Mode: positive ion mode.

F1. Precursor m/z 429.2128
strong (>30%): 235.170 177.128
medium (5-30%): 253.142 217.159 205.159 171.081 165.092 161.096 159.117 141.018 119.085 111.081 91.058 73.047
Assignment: C21H33O9+; most likely C21H32O9 as [M+H]+. No structure assigned. (p = 0.91). Collision energy 40.
Assigned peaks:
  111.081 C7H11O+
  119.085 C9H11+
  141.018 C6H5O4+
  159.117 C12H15+
  161.096 C11H13O+
  165.092 C10H13O2+
  171.081 C12H11O+
  177.128 C12H17O+
  205.159 C14H21O+
  217.159 C15H21O+
  235.170 C15H23O2+

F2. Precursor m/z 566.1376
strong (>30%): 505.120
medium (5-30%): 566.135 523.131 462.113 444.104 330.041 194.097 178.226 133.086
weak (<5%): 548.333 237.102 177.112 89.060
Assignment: Precursor ion composition C21H19F3N9O7+; no structure assigned. Collision energy 20.
Assigned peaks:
  133.086 C6H13O3+
  444.104 C19H13F3N7O3+
  462.113 C19H15F3N7O4+
  505.120 C20H16F3N8O5+ (loss of CH3NO2)
  523.131 C20H18F3N8O6+ (loss of HNCO)
  566.135 C21H19F3N9O7+ precursor

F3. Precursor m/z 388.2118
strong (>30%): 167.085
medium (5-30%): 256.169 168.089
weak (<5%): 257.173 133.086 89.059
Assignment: Ion formula C22H30NO5+; adduct and structure open. (p = 0.98). Collision energy 20.
Assigned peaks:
  167.085 C13H11+
  256.169 C17H22NO+

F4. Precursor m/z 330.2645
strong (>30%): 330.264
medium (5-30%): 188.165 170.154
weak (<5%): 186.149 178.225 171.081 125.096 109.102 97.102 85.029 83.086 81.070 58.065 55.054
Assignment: Ion formula C18H36NO4+; adduct and structure open. (p = 0.99). Collision energy 40.
Possible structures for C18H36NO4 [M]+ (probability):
  C[N+](C)(CCCCCCCC(=O)O)CCCCCCCC(=O)O (in silico) (0.12)
  not listed (0.88)
Assigned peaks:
  55.054 C4H7+
  58.065 C3H8N+
  81.070 C6H9+
  83.086 C6H11+
  85.029 C4H5O2+
  97.102 C7H13+
  109.102 C8H13+
  125.096 C8H13O+
  170.154 C10H20NO+
  186.149 C10H20NO2+
  188.165 C10H22NO2+
  330.264 C18H36NO4+ precursor

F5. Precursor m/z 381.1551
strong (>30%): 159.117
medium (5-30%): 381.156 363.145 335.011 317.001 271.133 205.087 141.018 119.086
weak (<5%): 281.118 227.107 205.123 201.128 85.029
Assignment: Ion formula C19H25O8+; adduct and structure open. (p = 0.99). Collision energy 25.
Assigned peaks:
  119.086 C9H11+
  141.018 C6H5O4+
  159.117 C12H15+
  201.128 C14H17O+
  205.087 C12H13O3+
  205.123 C13H17O2+
  271.133 C17H19O3+
  363.145 C19H23O7+ (loss of H2O)
  381.156 C19H25O8+ precursor

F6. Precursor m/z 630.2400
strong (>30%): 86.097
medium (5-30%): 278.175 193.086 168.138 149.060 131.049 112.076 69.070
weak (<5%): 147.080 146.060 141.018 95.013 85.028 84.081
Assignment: Ion formula C28H40NO15+; adduct and structure open. (p = 0.99). Collision energy 60.
Assigned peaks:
  69.070 C5H9+
  84.081 C5H10N+
  85.028 C4H5O2+
  86.097 C5H12N+
  112.076 C6H10NO+
  131.049 C9H7O+
  141.018 C6H5O4+
  146.060 C9H8NO+
  149.060 C9H9O2+
  168.138 C10H18NO+
  193.086 C11H13O3+
  278.175 C16H24NO3+

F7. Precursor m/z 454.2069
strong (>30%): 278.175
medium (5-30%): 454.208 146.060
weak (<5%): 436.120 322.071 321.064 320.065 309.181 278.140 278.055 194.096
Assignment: Ion formula C22H32NO9+; adduct and structure open. Possibly formed in the source. (p = 0.97). Collision energy 20.
Assigned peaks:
  146.060 C9H8NO+
  278.175 C16H24NO3+
  454.208 C22H32NO9+ precursor

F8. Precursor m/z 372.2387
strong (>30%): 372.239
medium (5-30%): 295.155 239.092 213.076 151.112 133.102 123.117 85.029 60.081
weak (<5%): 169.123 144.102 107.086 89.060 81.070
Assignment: acylcarnitine; CAR 12:2;O2; C19H33NO6; [M+H]+. Collision energy 25.
Assigned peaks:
  60.081 C3H10N+
  81.070 C6H9+
  85.029 C4H5O2+
  89.060 C4H9O2+
  107.086 C8H11+
  123.117 C9H15+
  133.102 C10H13+
  144.102 C7H14NO2+
  151.112 C10H15O+
  169.123 C10H17O2+
  213.076 C10H13O5+
  295.155 C16H23O5+ (loss of C3H11NO)
  372.239 C19H34NO6+ precursor

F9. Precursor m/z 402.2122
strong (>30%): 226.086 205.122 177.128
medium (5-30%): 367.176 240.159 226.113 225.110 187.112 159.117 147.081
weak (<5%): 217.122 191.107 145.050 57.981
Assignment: C19H32NO8+; most likely C19H28O8 as [M+NH4]+. No structure assigned. (p = 0.94). Collision energy 20.
Assigned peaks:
  145.050 C6H9O4+
  147.081 C10H11O+
  159.117 C12H15+
  177.128 C12H17O+
  187.112 C13H15O+
  191.107 C12H15O2+
  205.122 C13H17O2+
  217.122 C14H17O2+
  240.159 C13H22NO3+
  367.176 C19H27O7+ (loss of H2O + NH3)

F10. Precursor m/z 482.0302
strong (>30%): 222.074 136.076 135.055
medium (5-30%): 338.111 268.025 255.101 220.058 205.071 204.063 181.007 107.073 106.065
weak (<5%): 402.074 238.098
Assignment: C16H15F3N3O7S2+; most likely C16H14F3N3O7S2 as [M+H]+. No structure assigned. Likely class: Benzimidazoles. (p = 0.99). Collision energy 50.
Possible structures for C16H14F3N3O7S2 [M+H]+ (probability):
  Cc1c(OCC(F)(F)F)ccnc1CS(=O)(=O)c1nc2ccc(OS(=O)(=O)O)cc2[nH]1 (in silico) (0.09)
  Cc1c(OCC(F)(F)F)ccnc1CS(=O)(=O)c1nc2c(OS(=O)(=O)O)cccc2[nH]1 (in silico) (0.03)
  not listed (0.88)
Assigned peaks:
  106.065 C7H8N+
  135.055 C7H7N2O+
  136.076 C8H10NO+
  205.071 C8H13O6+

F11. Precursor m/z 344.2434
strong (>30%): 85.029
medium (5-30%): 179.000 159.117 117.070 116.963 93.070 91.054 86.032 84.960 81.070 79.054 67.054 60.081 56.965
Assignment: Lipid: CAR 11:1;O (C18H33NO5, [M+H]+). Collision energy 60.
Assigned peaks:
  60.081 C3H10N+
  67.054 C5H7+
  79.054 C6H7+
  81.070 C6H9+
  85.029 C4H5O2+
  91.054 C7H7+
  93.070 C7H9+
  117.070 C9H9+
  159.117 C12H15+

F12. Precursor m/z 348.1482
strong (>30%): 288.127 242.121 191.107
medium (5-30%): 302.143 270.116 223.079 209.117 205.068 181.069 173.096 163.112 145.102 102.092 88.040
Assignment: C15H26NO6S+; most likely C15H25NO6S as [M+H]+. No structure assigned. (p = 0.98). Collision energy 30.
Assigned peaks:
  88.040 C3H6NO2+
  102.092 C5H12NO+
  145.102 C11H13+
  163.112 C11H15O+
  173.096 C12H13O+
  181.069 C10H13OS+
  191.107 C12H15O2+
  205.068 C12H13OS+
  209.117 C12H17O3+
  223.079 C12H15O2S+
  242.121 C12H20NO2S+
  270.116 C13H20NO3S+ (loss of C2H6O3)
  288.127 C13H22NO4S+ (loss of C2H4O2)
  302.143 C14H24NO4S+ (loss of CH2O2)

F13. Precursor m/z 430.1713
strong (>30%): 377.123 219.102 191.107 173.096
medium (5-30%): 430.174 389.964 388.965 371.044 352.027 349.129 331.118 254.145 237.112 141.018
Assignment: C19H28NO10+; most likely C19H24O10 as [M+NH4]+. No structure assigned. (p = 0.97). Collision energy 20.
Assigned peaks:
  141.018 C6H5O4+
  173.096 C12H13O+
  191.107 C12H15O2+
  219.102 C13H15O3+
  237.112 C13H17O4+
  331.118 C18H19O6+ (loss of CH9NO4)
  349.129 C18H21O7+ (loss of CH7NO3)
  377.123 C19H21O8+ (loss of 2 H2O + NH3)
  430.174 C19H28NO10+ precursor

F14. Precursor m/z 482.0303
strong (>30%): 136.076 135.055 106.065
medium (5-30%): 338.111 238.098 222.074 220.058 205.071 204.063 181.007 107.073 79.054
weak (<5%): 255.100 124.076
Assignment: C16H15F3N3O7S2+; most likely C16H14F3N3O7S2 as [M+H]+. No structure assigned. (p = 0.98). Collision energy 60.
Possible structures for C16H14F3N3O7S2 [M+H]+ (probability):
  Cc1c(OCC(F)(F)F)ccnc1CS(=O)(=O)c1nc2ccc(OS(=O)(=O)O)cc2[nH]1 (in silico) (0.09)
  Cc1c(OCC(F)(F)F)ccnc1CS(=O)(=O)c1nc2c(OS(=O)(=O)O)cccc2[nH]1 (in silico) (0.03)
  not listed (0.88)
Assigned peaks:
  79.054 C6H7+
  106.065 C7H8N+
  107.073 C7H9N+•
  135.055 C7H7N2O+
  136.076 C8H10NO+
  205.071 C8H13O6+
  222.074 C9H11F3NO2+
  238.098 C14H12N3O+
  255.100 C14H14F3O+

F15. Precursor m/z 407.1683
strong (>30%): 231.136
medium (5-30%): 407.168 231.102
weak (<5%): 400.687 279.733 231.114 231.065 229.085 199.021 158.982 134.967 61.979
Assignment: C19H28NaO8+; most likely C19H28O8 as [M+Na]+. No structure assigned. (p = 0.94). Collision energy 25.
Assigned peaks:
  199.021 C6H8NaO6+
  231.102 C14H15O3+
  231.136 C13H20NaO2+
  407.168 C19H28NaO8+ precursor

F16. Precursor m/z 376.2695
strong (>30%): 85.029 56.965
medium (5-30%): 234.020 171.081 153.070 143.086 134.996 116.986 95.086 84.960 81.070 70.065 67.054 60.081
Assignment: Lipid: CAR 12:0;O2 (C19H37NO6, [M+H]+). The places of the oxygens and of any double bond are not determined. Collision energy 60.
Assigned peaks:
  60.081 C3H10N+
  67.054 C5H7+
  70.065 C4H8N+
  81.070 C6H9+
  85.029 C4H5O2+
  95.086 C7H11+
  143.086 C11H11+
  153.070 C12H9+
  171.081 C12H11O+

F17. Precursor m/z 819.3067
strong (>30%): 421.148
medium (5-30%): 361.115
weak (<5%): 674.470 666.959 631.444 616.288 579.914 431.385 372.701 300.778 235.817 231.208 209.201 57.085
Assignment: C38H52NaO18+; most likely C19H26O9 as [2M+Na]+. No structure assigned. This ion alone may not settle the call. (p = 0.92). Collision energy 15.
Assigned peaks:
  421.148 C19H26NaO9+

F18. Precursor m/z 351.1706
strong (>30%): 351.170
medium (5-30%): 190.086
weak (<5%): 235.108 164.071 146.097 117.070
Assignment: C21H23N2O3+; most likely C21H22N2O3 as [M+H]+. No structure assigned. (p = 0.91). Collision energy 20.
Assigned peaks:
  117.070 C9H9+
  146.097 C10H12N+
  164.071 C9H10NO2+
  190.086 C11H12NO2+
  235.108 C12H15N2O3+
  351.170 C21H23N2O3+ precursor

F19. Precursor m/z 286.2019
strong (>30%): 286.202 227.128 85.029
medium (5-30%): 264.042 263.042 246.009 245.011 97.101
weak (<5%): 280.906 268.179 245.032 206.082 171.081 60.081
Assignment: acylcarnitine; CAR 8:1; C15H27NO4; [M+H]+. Double-bond position and branching are not determined. Collision energy 20.
Assigned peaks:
  60.081 C3H10N+
  85.029 C4H5O2+
  97.101 C7H13+
  227.128 C12H19O4+ (loss of C3H9N)
  286.202 C15H28NO4+ precursor

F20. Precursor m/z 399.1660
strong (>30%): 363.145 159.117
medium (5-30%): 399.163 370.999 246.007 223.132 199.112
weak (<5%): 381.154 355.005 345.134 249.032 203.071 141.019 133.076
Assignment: C19H27O9+; most likely C19H26O9 as [M+H]+. No structure assigned. (p = 0.90). Collision energy 25.
Assigned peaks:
  141.019 C6H5O4+
  159.117 C12H15+
  199.112 C14H15O+
  203.071 C12H11O3+
  345.134 C19H21O6+ (loss of 3 H2O)
  363.145 C19H23O7+ (loss of 2 H2O)
  381.154 C19H25O8+ (loss of H2O)
  399.163 C19H27O9+ precursor

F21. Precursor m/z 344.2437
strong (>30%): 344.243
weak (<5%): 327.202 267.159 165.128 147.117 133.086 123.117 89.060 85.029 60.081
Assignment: acylcarnitine; CAR 11:1;O; C18H33NO5; [M+H]+. Collision energy 15.
Assigned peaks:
  60.081 C3H10N+
  85.029 C4H5O2+
  123.117 C9H15+
  147.117 C11H15+
  165.128 C11H17O+
  267.159 C15H23O4+ (loss of C3H11NO)
  344.243 C18H34NO5+ precursor

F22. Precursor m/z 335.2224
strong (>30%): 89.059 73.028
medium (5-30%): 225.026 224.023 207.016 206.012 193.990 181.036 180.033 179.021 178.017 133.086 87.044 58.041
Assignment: Ion formula C20H31O4+; adduct and structure open. (p = 0.93). Collision energy 50.
Assigned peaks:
  73.028 C3H5O2+
  87.044 C4H7O2+

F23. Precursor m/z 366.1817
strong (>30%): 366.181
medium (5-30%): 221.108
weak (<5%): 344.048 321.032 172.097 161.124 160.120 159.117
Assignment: Best formula C21H23N3O3 as [M+H]+; not identified further. Collision energy 15.
Assigned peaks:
  159.117 C12H15+
  172.097 C8H14NO3+
  221.108 C15H13N2+
  366.181 C21H24N3O3+ precursor

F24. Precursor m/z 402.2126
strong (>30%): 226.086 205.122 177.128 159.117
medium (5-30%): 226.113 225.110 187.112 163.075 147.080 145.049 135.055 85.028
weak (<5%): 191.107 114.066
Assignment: C19H32NO8+; most likely C19H28O8 as [M+NH4]+. No structure assigned. (p = 0.95). Collision energy 25.
Assigned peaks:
  85.028 C4H5O2+
  145.049 C6H9O4+
  147.080 C10H11O+
  159.117 C12H15+
  163.075 C10H11O2+
  177.128 C12H17O+
  187.112 C13H15O+
  191.107 C12H15O2+
  205.122 C13H17O2+

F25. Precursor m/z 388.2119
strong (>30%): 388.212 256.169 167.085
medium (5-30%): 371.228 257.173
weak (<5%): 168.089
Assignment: Ion formula C22H30NO5+; adduct and structure open. (p = 0.98). Collision energy 10.
Assigned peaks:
  167.085 C13H11+
  256.169 C17H22NO+
  388.212 C22H30NO5+ precursor

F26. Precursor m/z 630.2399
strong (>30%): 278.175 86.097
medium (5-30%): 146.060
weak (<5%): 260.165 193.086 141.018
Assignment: Best ion formula, uncertain: C28H40NO15+. (p = 0.80). Collision energy 40.
Assigned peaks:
  86.097 C5H12N+
  146.060 C9H8NO+
  278.175 C16H24NO3+

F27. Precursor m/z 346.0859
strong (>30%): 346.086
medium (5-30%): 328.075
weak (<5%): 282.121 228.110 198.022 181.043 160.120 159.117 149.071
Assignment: Best ion formula, uncertain: C16H16N3O4S+. (p = 0.65). Collision energy 20.
Assigned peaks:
  149.071 C8H9N2O+
  328.075 C16H14N3O3S+ (loss of H2O)
  346.086 C16H16N3O4S+ precursor

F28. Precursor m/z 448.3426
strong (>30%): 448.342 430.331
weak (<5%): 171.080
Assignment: Ion formula C27H46NO4+; adduct and structure open. Likely class: Steroids and steroid derivatives. (p = 0.97). Collision energy 50.
Assigned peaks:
  171.080 C12H11O+
  430.331 C27H44NO3+ (loss of H2O)
  448.342 C27H46NO4+ precursor

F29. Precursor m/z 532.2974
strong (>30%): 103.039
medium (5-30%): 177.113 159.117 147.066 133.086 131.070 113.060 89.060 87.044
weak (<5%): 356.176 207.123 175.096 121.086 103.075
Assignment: C22H46NO13+; most likely C22H42O13 as [M+NH4]+. No structure assigned. (p = 0.95). Collision energy 30.
Possible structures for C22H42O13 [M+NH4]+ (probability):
  COC(=O)CCOCCOCCOCCOCCOCCOCCOCCOCCOCC(=O)O (0.26)
  O=CCOCCOCCOCCOCCOCCOCCOCCOCCOCCOCC(=O)O (0.14)
  CC(=O)OCCOCCOCCOCCOCCOCCOCCOCCOCCOCC(=O)O (0.09)
  not listed (0.51)
Assigned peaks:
  87.044 C4H7O2+
  89.060 C4H9O2+
  103.039 C4H7O3+
  113.060 C6H9O2+
  121.086 C5H13O3+
  131.070 C6H11O3+
  133.086 C6H13O3+
  147.066 C6H11O4+
  159.117 C12H15+
  175.096 C8H15O4+
  177.113 C8H17O4+
  207.123 C9H19O5+

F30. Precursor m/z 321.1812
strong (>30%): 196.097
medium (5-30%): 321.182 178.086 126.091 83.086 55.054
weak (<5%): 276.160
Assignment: Best ion formula, uncertain: C17H25N2O4+. (p = 0.81). Collision energy 30.
Assigned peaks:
  55.054 C4H7+
  83.086 C6H11+
  126.091 C7H12NO+
  178.086 C10H12NO2+
  196.097 C10H14NO3+
  321.182 C17H25N2O4+ precursor

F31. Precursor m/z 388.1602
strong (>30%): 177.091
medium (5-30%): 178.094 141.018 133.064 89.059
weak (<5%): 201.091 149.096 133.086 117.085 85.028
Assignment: C17H26NO9+; most likely C17H22O9 as [M+NH4]+. No structure assigned. (p = 0.97). Collision energy 30.
Assigned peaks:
  89.059 C4H9O2+
  133.064 C9H9O+
  133.086 C6H13O3+
  141.018 C6H5O4+
  177.091 C11H13O2+

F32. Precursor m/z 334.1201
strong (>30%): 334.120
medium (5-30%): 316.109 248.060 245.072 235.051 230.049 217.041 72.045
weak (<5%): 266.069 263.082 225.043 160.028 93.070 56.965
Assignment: C16H17FN3O4+; most likely C16H16FN3O4 as [M+H]+. No structure assigned. (p = 0.92). Collision energy 40.
Possible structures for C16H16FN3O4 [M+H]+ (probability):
  O=CNCCNc1cc2c(cc1F)c(=O)c(C(=O)O)cn2C1CC1 (in silico) (0.11)
  CCn1cc(C(=O)O)c(=O)c2cc(F)c(N3CCNC(=O)C3)cc21 (0.04)
  not listed (0.85)
Assigned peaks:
  72.045 C3H6NO+
  93.070 C7H9+
  160.028 C5H5FN2O3+•
  217.041 C11H6FN2O2+
  230.049 C12H7FN2O2+•
  245.072 C13H10FN2O2+ (loss of C3H7NO2)
  248.060 C12H9FN2O3+•
  266.069 C15H10N2O3+•
  316.109 C16H15FN3O3+ (loss of H2O)
  334.120 C16H17FN3O4+ precursor

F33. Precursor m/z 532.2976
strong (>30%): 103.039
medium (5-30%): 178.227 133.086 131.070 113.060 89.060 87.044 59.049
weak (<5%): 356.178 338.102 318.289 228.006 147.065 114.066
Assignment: C22H46NO13+; most likely C22H42O13 as [M+NH4]+. No structure assigned. Likely class: Carboxylic acids and derivatives. (p = 0.95). Collision energy 40.
Possible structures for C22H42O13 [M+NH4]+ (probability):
  COC(=O)CCOCCOCCOCCOCCOCCOCCOCCOCCOCC(=O)O (0.26)
  O=CCOCCOCCOCCOCCOCCOCCOCCOCCOCCOCC(=O)O (0.14)
  CC(=O)OCCOCCOCCOCCOCCOCCOCCOCCOCCOCC(=O)O (0.09)
  not listed (0.51)
Assigned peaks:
  59.049 C3H7O+
  87.044 C4H7O2+
  89.060 C4H9O2+
  103.039 C4H7O3+
  113.060 C6H9O2+
  131.070 C6H11O3+
  133.086 C6H13O3+
  147.065 C6H11O4+

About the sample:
Species named by the depositors: Homo sapiens
Title: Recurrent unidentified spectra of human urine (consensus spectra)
